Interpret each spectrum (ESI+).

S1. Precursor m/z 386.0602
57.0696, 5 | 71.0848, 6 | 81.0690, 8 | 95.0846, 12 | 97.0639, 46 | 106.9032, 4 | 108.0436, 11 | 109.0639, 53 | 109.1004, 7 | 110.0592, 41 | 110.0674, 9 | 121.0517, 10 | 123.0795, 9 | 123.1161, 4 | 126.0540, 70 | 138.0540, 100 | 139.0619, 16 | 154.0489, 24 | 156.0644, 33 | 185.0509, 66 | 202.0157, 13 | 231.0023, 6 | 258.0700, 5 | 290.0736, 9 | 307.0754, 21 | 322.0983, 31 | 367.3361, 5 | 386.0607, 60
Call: Likely formula C15H13F2N3O5S ([M+H]+, ion C15H14F2N3O5S+). RT 11.6 min.
Ranked candidates for C15H13F2N3O5S [M+H]+: COc1c(CS(=O)(=O)c2nc3ccc(OC(F)F)cc3[nH]2)[nH]ccc1=O (in silico), p=18% | something else, p=82%
Peak formulas, by exact mass: 386.0607 precursor | 322.0983 C15H14F2N3O3+ loss of O2S | 307.0754 C14H14FN3O2S+• | 290.0736 C14H13FN3OS+ loss of CHFO4 | 185.0509 C8H7F2N2O+ | 138.0540 C7H8NO2+ | 126.0540 C6H8NO2+ | 123.0795 C8H11O+ | 110.0592 C6H8NO+ | 109.0639 C7H9O+ | 108.0436 C6H6NO+ | 97.0639 C6H9O+ | 95.0846 C7H11+ | 81.0690 C6H9+ | 71.0848 C5H11+ | 57.0696 C4H9+

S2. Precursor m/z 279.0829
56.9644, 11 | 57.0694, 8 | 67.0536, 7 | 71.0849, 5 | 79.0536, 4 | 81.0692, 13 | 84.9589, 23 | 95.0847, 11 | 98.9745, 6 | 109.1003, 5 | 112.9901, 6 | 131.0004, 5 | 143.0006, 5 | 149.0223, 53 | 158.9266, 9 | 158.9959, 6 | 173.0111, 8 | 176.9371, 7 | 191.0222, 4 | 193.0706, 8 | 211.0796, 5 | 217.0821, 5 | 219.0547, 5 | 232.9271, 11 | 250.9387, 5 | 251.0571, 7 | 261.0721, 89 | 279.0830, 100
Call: Likely formula C12H16O6 ([M+Na]+, ion C12H16NaO6+). RT 11.7 min.
Peak formulas, by exact mass: 279.0830 precursor | 261.0721 C12H14NaO5+ loss of H2O | 217.0821 C11H14NaO3+ loss of CH2O3 | 149.0223 C8H5O3+ | 109.1003 C8H13+ | 95.0847 C7H11+ | 81.0692 C6H9+ | 79.0536 C6H7+ | 71.0849 C5H11+ | 67.0536 C5H7+ | 57.0694 C4H9+

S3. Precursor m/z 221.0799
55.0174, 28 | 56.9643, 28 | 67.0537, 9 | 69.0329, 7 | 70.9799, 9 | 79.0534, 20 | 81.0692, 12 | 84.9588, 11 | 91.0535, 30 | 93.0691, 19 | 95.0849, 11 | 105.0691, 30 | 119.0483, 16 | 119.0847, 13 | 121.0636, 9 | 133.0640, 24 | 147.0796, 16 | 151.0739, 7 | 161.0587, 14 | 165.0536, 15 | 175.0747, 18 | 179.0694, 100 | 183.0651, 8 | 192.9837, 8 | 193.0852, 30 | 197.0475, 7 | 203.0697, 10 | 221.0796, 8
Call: The ion is C12H13O4+. RT 11.7 min.
Peak formulas, by exact mass: 221.0796 precursor | 203.0697 C12H11O3+ loss of H2O | 193.0852 C11H13O3+ loss of CO | 179.0694 C10H11O3+ loss of C2H2O | 175.0747 C11H11O2+ loss of CH2O2 | 165.0536 C9H9O3+ loss of C3H4O | 161.0587 C10H9O2+ loss of C2H4O2 | 151.0739 C9H11O2+ loss of C3H2O2 | 147.0796 C10H11O+ loss of C2H2O3 | 133.0640 C9H9O+ loss of C3H4O3 | 121.0636 C8H9O+ | 119.0847 C9H11+ | 119.0483 C8H7O+ | 105.0691 C8H9+ | 93.0691 C7H9+ | 91.0535 C7H7+ | 81.0692 C6H9+ | 79.0534 C6H7+ | 69.0329 C4H5O+ | 67.0537 C5H7+ | 55.0174 C3H3O+

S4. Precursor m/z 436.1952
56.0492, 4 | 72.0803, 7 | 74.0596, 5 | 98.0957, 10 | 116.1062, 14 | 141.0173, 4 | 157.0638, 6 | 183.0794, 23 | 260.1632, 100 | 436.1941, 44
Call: The ion is C22H30NO8+. RT 12.0 min.
Peak formulas, by exact mass: 436.1941 precursor | 260.1632 C16H22NO2+ | 183.0794 C13H11O+ | 157.0638 C11H9O+ | 141.0173 C6H5O4+ | 116.1062 C6H14NO+ | 98.0957 C6H12N+ | 74.0596 C3H8NO+ | 72.0803 C4H10N+ | 56.0492 C3H6N+

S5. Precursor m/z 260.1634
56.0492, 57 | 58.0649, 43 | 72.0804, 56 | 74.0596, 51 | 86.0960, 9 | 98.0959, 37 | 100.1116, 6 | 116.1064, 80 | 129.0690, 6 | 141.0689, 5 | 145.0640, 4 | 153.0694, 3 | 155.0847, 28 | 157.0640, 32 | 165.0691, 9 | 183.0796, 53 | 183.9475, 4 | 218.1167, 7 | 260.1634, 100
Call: The ion is C16H22NO2+. Likely class: Naphthalenes. RT 12.0 min.
Peak formulas, by exact mass: 260.1634 precursor | 218.1167 C13H16NO2+ loss of C3H6 | 183.0796 C13H11O+ loss of C3H11NO | 165.0691 C13H9+ loss of C3H13NO2 | 157.0640 C11H9O+ | 155.0847 C12H11+ | 145.0640 C10H9O+ | 141.0689 C11H9+ | 129.0690 C10H9+ | 116.1064 C6H14NO+ | 100.1116 C6H14N+ | 98.0959 C6H12N+ | 86.0960 C5H12N+ | 74.0596 C3H8NO+ | 72.0804 C4H10N+ | 58.0649 C3H8N+ | 56.0492 C3H6N+

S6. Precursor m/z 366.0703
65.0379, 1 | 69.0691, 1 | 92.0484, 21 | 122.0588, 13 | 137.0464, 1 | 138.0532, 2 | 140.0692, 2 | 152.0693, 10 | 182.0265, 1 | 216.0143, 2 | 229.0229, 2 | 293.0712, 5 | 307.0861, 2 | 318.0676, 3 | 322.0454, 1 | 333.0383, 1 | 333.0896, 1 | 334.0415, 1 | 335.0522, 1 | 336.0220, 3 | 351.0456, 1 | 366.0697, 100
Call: The ion is C16H14F2N3O3S+. RT 12.1 min.
Ranked candidates: Pantoprazole, COc1ccnc(CS(=O)c2nc3cc(OC(F)F)ccc3[nH]2)c1OC as [M+H-H2O]+, p=30% | COc1ccnc(CSc2nc3cc4c(cc3[nH]2)OC4(F)F)c1OC as [M+H]+ (in silico), p=4% | something else, p=66%
Peak formulas, by exact mass: 366.0697 precursor | 336.0220 C14H8F2N3O3S+ loss of C2H6 | 318.0676 C15H13FN3O2S+ loss of CHFO | 307.0861 C15H13F2N2O3+ loss of CHNS | 293.0712 C14H11F2N2O3+ loss of C2H3NS | 229.0229 C9H7F2N2OS+ | 152.0693 C8H10NO2+ | 140.0692 C7H10NO2+ | 138.0532 C7H8NO2+ | 122.0588 C7H8NO+ | 92.0484 C6H6N+ | 69.0691 C5H9+ | 65.0379 C5H5+

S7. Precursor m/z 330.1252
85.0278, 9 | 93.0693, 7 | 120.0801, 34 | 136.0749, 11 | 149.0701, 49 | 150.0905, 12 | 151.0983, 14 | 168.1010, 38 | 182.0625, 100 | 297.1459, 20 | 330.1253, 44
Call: C17H19N3O2S, seen as [M+H]+. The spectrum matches Ufiprazole, COc1ccc2nc(SCc3ncc(C)c(OC)c3C)[nH]c2c1 (MSI level 2). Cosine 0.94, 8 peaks. RT 12.1 min.
Peak formulas, by exact mass: 330.1253 precursor | 297.1459 C17H19N3O2+• | 182.0625 C9H12NOS+ from *SCc1ncc(C)c(OC)c1C | 168.1010 C9H14NO2+ | 151.0983 C9H13NO+• | 150.0905 C9H12NO+ from *Cc1ncc(C)c(OC)c1C | 149.0701 C8H9N2O+ from *c1nc2ccc(OC)cc2[nH]1 | 136.0749 C8H10NO+ from *c1ncc(C)c(OC)c1C | 120.0801 C8H10N+

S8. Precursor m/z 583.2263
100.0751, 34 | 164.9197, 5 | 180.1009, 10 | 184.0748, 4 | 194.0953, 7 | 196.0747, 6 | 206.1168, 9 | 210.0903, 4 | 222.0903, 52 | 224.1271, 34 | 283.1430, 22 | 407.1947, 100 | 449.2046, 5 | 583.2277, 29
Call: Likely formula C30H34N2O10 ([M+H]+, ion C30H35N2O10+). RT 12.2 min.
Ranked candidates for C30H34N2O10 [M+H]+: COc1ccccc1OCCNCC(COc1cccc2[nH]c3ccccc3c12)OC1OC(C(=O)O)C(O)C(O)C1O, p=30% | COc1ccccc1OCCN(CC(O)COc1cccc2[nH]c3ccccc3c12)C1OC(C(=O)O)C(O)C(O)C1O, p=24% | COc1ccccc1OCCNCC(O)COc1cccc2c1c1ccccc1n2C1OC(C(=O)O)C(O)C(O)C1O (in silico), p=4% | COc1ccccc1OCCNCC(COC1OC(C(=O)O)C(O)C(O)C1O)Oc1cccc2[nH]c3ccccc3c12, p=3% | something else, p=39%
Peak formulas, by exact mass: 583.2277 precursor | 449.2046 C26H29N2O5+ | 407.1947 C24H27N2O4+ | 283.1430 C17H19N2O2+ | 224.1271 C12H18NO3+ | 222.0903 C15H12NO+ | 210.0903 C14H12NO+ | 206.1168 C12H16NO2+ | 196.0747 C13H10NO+ | 194.0953 C14H12N+ | 184.0748 C12H10NO+ | 180.1009 C10H14NO2+ | 100.0751 C5H10NO+

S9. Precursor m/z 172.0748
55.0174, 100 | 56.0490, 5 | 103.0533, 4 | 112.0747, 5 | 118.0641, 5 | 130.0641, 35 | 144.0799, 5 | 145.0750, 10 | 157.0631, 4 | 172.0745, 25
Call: The ion is C11H10NO+. RT 12.2 min.
Peak formulas, by exact mass: 172.0745 precursor | 144.0799 C10H10N+ loss of CO | 130.0641 C9H8N+ loss of C2H2O | 118.0641 C8H8N+ loss of C3H2O | 103.0533 C8H7+ loss of C3H3NO | 56.0490 C3H6N+ | 55.0174 C3H3O+

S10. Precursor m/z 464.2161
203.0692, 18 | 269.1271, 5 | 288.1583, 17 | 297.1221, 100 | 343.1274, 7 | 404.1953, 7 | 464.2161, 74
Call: Likely formula C26H29N3O5 ([M+H]+, ion C26H30N3O5+). RT 12.3 min.
Peak formulas, by exact mass: 464.2161 precursor | 343.1274 C18H19N2O5+ | 297.1221 C17H17N2O3+ | 288.1583 C17H22NO3+ | 269.1271 C16H17N2O2+ | 203.0692 C12H11O3+

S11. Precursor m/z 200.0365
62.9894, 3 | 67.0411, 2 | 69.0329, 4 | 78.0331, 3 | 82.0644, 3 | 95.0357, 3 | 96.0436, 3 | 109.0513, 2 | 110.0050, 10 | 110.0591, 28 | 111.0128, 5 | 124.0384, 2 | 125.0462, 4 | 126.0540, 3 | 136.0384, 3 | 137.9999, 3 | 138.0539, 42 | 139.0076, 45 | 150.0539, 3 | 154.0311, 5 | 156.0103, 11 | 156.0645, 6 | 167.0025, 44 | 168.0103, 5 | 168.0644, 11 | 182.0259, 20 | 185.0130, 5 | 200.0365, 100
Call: The ion is C8H10NO3S+. RT 12.3 min.
Peak formulas, by exact mass: 200.0365 precursor | 185.0130 C7H7NO3S+• | 182.0259 C8H8NO2S+ loss of H2O | 168.0644 C8H10NO3+ loss of S | 168.0103 C7H6NO2S+ loss of CH4O | 167.0025 C7H5NO2S+• | 156.0645 C7H10NO3+ loss of CS | 156.0103 C6H6NO2S+ loss of C2H4O | 154.0311 C7H8NOS+ loss of CH2O2 | 150.0539 C8H8NO2+ loss of H2OS | 139.0076 C6H5NOS+• | 138.0539 C7H8NO2+ loss of CH2OS | 137.9999 C6H4NOS+ loss of C2H6O2 | 136.0384 C7H6NO2+ loss of CH4OS | 126.0540 C6H8NO2+ loss of C2H2OS | 124.0384 C6H6NO2+ loss of C2H4OS | 111.0128 C5H5NS+• | 110.0591 C6H8NO+ loss of C2H2O2S | 110.0050 C5H4NS+ loss of C3H6O3 | 96.0436 C5H6NO+ | 82.0644 C5H8N+ | 78.0331 C5H4N+ | 69.0329 C4H5O+ | 62.9894 CH3OS+

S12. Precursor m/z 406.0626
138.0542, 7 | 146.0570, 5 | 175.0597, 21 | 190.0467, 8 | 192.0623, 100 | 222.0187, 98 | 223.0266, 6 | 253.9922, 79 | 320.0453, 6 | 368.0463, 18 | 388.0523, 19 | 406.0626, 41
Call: [M+Na]+ of Pantoprazole (C16H15F2N3O4S); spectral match. COc1ccnc(CS(=O)c2nc3ccc(OC(F)F)cc3[nH]2)c1OC Isomers are not excluded. RT 12.3 min.
Peak formulas, by exact mass: 406.0626 precursor | 368.0463 C13H13F2N3NaO4S+ loss of C3H2

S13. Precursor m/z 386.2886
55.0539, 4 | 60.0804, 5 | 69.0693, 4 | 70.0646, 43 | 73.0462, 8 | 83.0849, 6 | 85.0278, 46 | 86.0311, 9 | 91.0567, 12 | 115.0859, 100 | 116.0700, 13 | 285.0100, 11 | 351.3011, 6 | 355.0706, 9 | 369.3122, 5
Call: [M+H]+ of CAR 14:1;O, C21H39NO5 (rule-based lipid annotation). Only the carbons, unsaturation and extra oxygens of the chain are known. RT 12.4 min.
Peak formulas, by exact mass: 116.0700 C5H10NO2+ | 85.0278 C4H5O2+ | 83.0849 C6H11+ | 70.0646 C4H8N+ | 69.0693 C5H9+ | 60.0804 C3H10N+ | 55.0539 C4H7+

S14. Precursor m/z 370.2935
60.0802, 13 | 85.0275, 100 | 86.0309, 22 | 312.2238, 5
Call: Lipid: CAR 14:1 (C21H39NO4, [M+H]+). The chain is known only by its carbons and double bonds. RT 12.4 min.
Peak formulas, by exact mass: 85.0275 C4H5O2+ | 60.0802 C3H10N+

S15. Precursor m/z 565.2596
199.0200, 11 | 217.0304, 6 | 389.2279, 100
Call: Level 3: related to the [M+Na]+ ion of Cholic acid glucuronide, CC(CCC(=O)O)C1CCC2C3C(O)CC4CC(OC5OC(C(=O)O)C(O)C(O)C5O)CCC4(C)C3CC(O)C12C, with -C3H6 (-42.0470 Da). 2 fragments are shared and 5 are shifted. That gives C27H42O11 ([M+Na]+). The scaffold is a hypothesis. RT 12.4 min.
Peak formulas, by exact mass: 389.2279 C21H34NaO5+ | 217.0304 C6H10NaO7+ | 199.0200 C6H8NaO6+

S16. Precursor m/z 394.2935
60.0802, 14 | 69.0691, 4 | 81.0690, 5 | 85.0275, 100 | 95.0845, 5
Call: The ion is C23H40NO4+. Likely class: Fatty Acyls. RT 12.4 min.
Peak formulas, by exact mass: 95.0845 C7H11+ | 85.0275 C4H5O2+ | 81.0690 C6H9+ | 69.0691 C5H9+ | 60.0802 C3H10N+

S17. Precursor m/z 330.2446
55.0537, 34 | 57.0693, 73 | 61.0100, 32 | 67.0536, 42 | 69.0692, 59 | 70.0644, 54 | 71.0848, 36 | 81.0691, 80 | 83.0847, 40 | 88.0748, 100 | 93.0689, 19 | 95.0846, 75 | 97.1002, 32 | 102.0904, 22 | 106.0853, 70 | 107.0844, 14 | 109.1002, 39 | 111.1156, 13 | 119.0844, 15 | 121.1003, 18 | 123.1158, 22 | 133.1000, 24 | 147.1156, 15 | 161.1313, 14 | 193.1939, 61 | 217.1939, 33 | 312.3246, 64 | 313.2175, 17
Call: Level 4: C18H35NO2S | [M+H]+. RT 12.4 min.
Peak formulas, by exact mass: 313.2175 C18H33O2S+ loss of NH3 | 217.1939 C16H25+ | 193.1939 C14H25+ | 161.1313 C12H17+ | 147.1156 C11H15+ | 133.1000 C10H13+ | 123.1158 C9H15+ | 121.1003 C9H13+ | 119.0844 C9H11+ | 111.1156 C8H15+ | 109.1002 C8H13+ | 107.0844 C8H11+ | 106.0853 C4H12NO2+ | 102.0904 C5H12NO+ | 97.1002 C7H13+ | 95.0846 C7H11+ | 93.0689 C7H9+ | 88.0748 C4H10NO+ | 83.0847 C6H11+ | 81.0691 C6H9+ | 71.0848 C5H11+ | 70.0644 C4H8N+ | 69.0692 C5H9+ | 67.0536 C5H7+ | 61.0100 C2H5S+ | 57.0693 C4H9+ | 55.0537 C4H7+

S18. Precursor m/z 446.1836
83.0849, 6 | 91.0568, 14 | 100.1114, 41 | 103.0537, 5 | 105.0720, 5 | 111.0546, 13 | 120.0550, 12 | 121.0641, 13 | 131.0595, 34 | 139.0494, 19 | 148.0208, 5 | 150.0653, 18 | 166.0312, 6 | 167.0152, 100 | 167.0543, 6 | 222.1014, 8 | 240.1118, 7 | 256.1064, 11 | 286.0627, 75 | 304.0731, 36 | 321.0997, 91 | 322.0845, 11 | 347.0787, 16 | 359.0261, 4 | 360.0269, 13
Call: Likely formula C21H27N5O4S ([M+H]+, ion C21H28N5O4S+). Likely class: Benzene and substituted derivatives. RT 12.5 min.
Peak formulas, by exact mass: 347.0787 C15H15N4O4S+ loss of C6H13N | 321.0997 C14H17N4O3S+ | 304.0731 C14H14N3O3S+ | 286.0627 C14H12N3O2S+ | 240.1118 C14H14N3O+ | 222.1014 C14H12N3+ | 167.0543 C6H7N4O2+ | 167.0152 C8H7O2S+ | 166.0312 C8H8NOS+ | 150.0653 C7H8N3O+ | 148.0208 C8H6NS+ | 139.0494 C6H7N2O2+ | 131.0595 C8H7N2+ | 121.0641 C8H9O+ | 120.0550 C6H6N3+ | 111.0546 C5H7N2O+ | 105.0720 C5H13S+ | 103.0537 C8H7+ | 100.1114 C6H14N+ | 91.0568 C4H11S+ | 83.0849 C6H11+

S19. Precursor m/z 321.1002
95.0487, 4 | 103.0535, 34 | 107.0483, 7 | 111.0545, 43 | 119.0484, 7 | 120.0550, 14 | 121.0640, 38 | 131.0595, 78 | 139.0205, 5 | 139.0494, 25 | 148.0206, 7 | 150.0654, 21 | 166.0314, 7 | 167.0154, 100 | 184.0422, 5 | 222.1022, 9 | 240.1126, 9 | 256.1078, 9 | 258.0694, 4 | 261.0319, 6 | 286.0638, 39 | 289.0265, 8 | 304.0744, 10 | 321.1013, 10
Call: Likely formula C14H16N4O3S ([M+H]+, ion C14H17N4O3S+). RT 12.5 min.
Ranked candidates for C14H16N4O3S [M+H]+: Cc1cnc(C(=O)NCCc2ccc(S(N)(=O)=O)cc2)cn1, p=48% | Cc1cncc(C(=O)NCCc2ccc(S(N)(=O)=O)cc2)n1, p=14% | something else, p=38%
Peak formulas, by exact mass: 321.1013 precursor | 184.0422 C8H10NO2S+ | 167.0154 C8H7O2S+ | 166.0314 C8H8NOS+ | 150.0654 C7H8N3O+ | 148.0206 C8H6NS+ | 139.0494 C6H7N2O2+ | 139.0205 C7H7OS+ | 131.0595 C8H7N2+ | 121.0640 C8H9O+ | 120.0550 C6H6N3+ | 119.0484 C8H7O+ | 111.0545 C5H7N2O+ | 107.0483 C7H7O+ | 103.0535 C8H7+ | 95.0487 C6H7O+

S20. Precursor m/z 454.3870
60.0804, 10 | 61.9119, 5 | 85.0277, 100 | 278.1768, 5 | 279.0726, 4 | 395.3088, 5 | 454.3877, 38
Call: The ion is C27H52NO4+. Likely class: Fatty Acyls. RT 12.5 min.
Peak formulas, by exact mass: 454.3877 precursor | 85.0277 C4H5O2+ | 60.0804 C3H10N+

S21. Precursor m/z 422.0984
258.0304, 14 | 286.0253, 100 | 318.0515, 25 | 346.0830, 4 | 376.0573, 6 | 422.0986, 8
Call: Best structure, with high confidence: O-Des[2-aminoethyl]-O-carboxymethyl dehydroamlodipine, CCOC(=O)c1c(COCC(=O)O)nc(C)c(C(=O)OC)c1-c1ccccc1Cl (C20H20ClNO7, [M+H]+). Likely class: Benzene and substituted derivatives. RT 12.5 min.
Ranked candidates for C20H20ClNO7 [M+H]+: O-Des[2-aminoethyl]-O-carboxymethyl dehydroamlodipine, CCOC(=O)c1c(COCC(=O)O)nc(C)c(C(=O)OC)c1-c1ccccc1Cl, p=95% | something else, p=5%
Peak formulas, by exact mass: 422.0986 precursor | 318.0515 C16H13ClNO4+ | 286.0253 C15H9ClNO3+ | 258.0304 C14H9ClNO2+

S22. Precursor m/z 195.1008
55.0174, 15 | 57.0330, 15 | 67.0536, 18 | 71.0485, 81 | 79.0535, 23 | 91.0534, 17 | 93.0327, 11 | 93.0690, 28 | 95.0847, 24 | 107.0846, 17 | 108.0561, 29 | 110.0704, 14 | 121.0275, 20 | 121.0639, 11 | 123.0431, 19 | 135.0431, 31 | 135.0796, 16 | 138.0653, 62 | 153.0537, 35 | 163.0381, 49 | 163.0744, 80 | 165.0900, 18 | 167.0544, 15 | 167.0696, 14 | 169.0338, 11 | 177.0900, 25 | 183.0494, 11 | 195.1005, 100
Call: The ion is C11H15O3+. RT 12.5 min.
Peak formulas, by exact mass: 195.1005 precursor | 177.0900 C11H13O2+ loss of H2O | 167.0696 C9H11O3+ loss of C2H4 | 165.0900 C10H13O2+ loss of CH2O | 163.0744 C10H11O2+ loss of CH4O | 153.0537 C8H9O3+ loss of C3H6 | 135.0796 C9H11O+ loss of C2H4O2 | 135.0431 C8H7O2+ loss of C3H8O | 123.0431 C7H7O2+ loss of C4H8O | 121.0639 C8H9O+ loss of C3H6O2 | 121.0275 C7H5O2+ loss of C4H10O | 108.0561 C7H8O+• | 107.0846 C8H11+ loss of C3H4O3 | 95.0847 C7H11+ | 93.0690 C7H9+ | 93.0327 C6H5O+ | 91.0534 C7H7+ | 79.0535 C6H7+ | 71.0485 C4H7O+ | 67.0536 C5H7+ | 57.0330 C3H5O+ | 55.0174 C3H3O+

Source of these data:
Sample origin: Homo sapiens
Instrument: Orbitrap Fusion Lumos
Method: C18 HSS T3, positive mode
Extract: cold ethanol protein precipitation
Material: plasma (NIST RM 8231 suite)
Group: suite 1 material A
Data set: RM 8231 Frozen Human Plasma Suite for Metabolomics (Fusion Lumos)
